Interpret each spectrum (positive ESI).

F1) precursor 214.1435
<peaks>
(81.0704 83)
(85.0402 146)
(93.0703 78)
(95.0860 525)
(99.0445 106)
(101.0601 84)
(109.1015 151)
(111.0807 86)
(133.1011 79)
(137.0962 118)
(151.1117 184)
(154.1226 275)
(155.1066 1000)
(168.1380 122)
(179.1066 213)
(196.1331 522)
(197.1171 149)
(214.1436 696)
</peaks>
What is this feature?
The ion is C11H20NO3+. Retention time: 2.2 min.
Fragment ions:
- 81.0704: C6H9+
- 93.0703: C7H9+
- 95.0860: C7H11+
- 99.0445: C5H7O2+
- 101.0601: C5H9O2+
- 109.1015: C8H13+
- 111.0807: C7H11O+
- 137.0962: C9H13O+ (C2H7NO2 lost)
- 151.1117: C10H15O+ (CH5NO2 lost)
- 154.1226: C9H16NO+ (C2H4O2 lost)
- 155.1066: C9H15O2+ (C2H5NO lost)
- 168.1380: C10H18NO+ (CH2O2 lost)
- 179.1066: C11H15O2+ (H2O + NH3 lost)
- 196.1331: C11H18NO2+ (H2O lost)
- 197.1171: C11H17O3+ (NH3 lost)
- 214.1436: C11H20NO3+ precursor

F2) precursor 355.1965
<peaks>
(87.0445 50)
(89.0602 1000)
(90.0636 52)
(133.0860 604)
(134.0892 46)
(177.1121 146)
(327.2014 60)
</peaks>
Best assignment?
The ion is C15H31O9+. This ion alone may not settle the call. Retention time: 2.2 min.
Fragment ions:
- 87.0445: C4H7O2+
- 89.0602: C4H9O2+
- 177.1121: C8H17O4+
- 327.2014: C14H31O8+ (CO lost)

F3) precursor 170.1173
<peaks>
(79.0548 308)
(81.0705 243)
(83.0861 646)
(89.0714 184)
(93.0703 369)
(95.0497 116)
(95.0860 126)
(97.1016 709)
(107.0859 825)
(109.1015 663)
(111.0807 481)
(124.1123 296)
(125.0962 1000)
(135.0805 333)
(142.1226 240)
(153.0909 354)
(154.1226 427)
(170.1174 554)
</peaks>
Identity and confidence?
Ion C9H16NO2+, likely [M+H]+ of C9H15NO2; structure open. Retention time: 2.2 min.
Fragment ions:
- 79.0548: C6H7+ (C3H9NO2 lost)
- 81.0705: C6H9+ (C3H7NO2 lost)
- 83.0861: C6H11+ (C3H5NO2 lost)
- 93.0703: C7H9+ (C2H7NO2 lost)
- 95.0497: C6H7O+ (C3H9NO lost)
- 95.0860: C7H11+ (C2H5NO2 lost)
- 97.1016: C7H13+ (C2H3NO2 lost)
- 107.0859: C8H11+ (CH5NO2 lost)
- 109.1015: C8H13+ (CH3NO2 lost)
- 111.0807: C7H11O+ (C2H5NO lost)
- 124.1123: C8H14N+ (CH2O2 lost)
- 125.0962: C8H13O+ (CH3NO lost)
- 135.0805: C9H11O+ (H2O + NH3 lost)
- 142.1226: C8H16NO+ (CO lost)
- 153.0909: C9H13O2+ (NH3 lost)
- 170.1174: C9H16NO2+ precursor

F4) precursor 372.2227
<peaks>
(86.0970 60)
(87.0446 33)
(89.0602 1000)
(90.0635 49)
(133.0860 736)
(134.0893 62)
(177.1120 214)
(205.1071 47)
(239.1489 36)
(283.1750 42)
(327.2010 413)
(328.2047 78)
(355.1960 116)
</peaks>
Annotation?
The ion is C15H34NO9+. Class: Carboxylic acids and derivatives. Retention time: 2.2 min.
Fragment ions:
- 89.0602: C4H9O2+
- 177.1120: C8H17O4+
- 283.1750: C12H27O7+ (C3H7NO2 lost)
- 327.2010: C14H31O8+ (CH3NO lost)
- 355.1960: C15H31O9+ (NH3 lost)

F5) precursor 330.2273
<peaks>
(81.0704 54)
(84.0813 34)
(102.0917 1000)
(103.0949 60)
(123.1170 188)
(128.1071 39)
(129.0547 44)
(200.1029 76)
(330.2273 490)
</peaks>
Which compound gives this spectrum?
Ion C17H32NO5+, likely [M+H]+ of C17H31NO5; structure open. Class: Fatty Acyls. Retention time: 2.2 min.
Fragment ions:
- 81.0704: C6H9+
- 102.0917: C5H12NO+
- 123.1170: C9H15+
- 129.0547: C6H9O3+
- 330.2273: C17H32NO5+ precursor
Chance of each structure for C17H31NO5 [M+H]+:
- CCOC(=O)CCC(=O)OC1CC(C)(C)N(CCO)C(C)(C)C1 (in silico) 20%
- CCOC(=O)CCC(=O)OC(C)N1C(C)(C)CC(O)CC1(C)C 3%
- something else 77%

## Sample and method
Source given for the study: environmental samples
Mass spectrometer: Q-Exactive
Preparation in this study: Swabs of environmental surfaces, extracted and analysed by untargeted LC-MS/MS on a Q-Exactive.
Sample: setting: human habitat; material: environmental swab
Dataset: MS Human Habitat Group 2
Keywords: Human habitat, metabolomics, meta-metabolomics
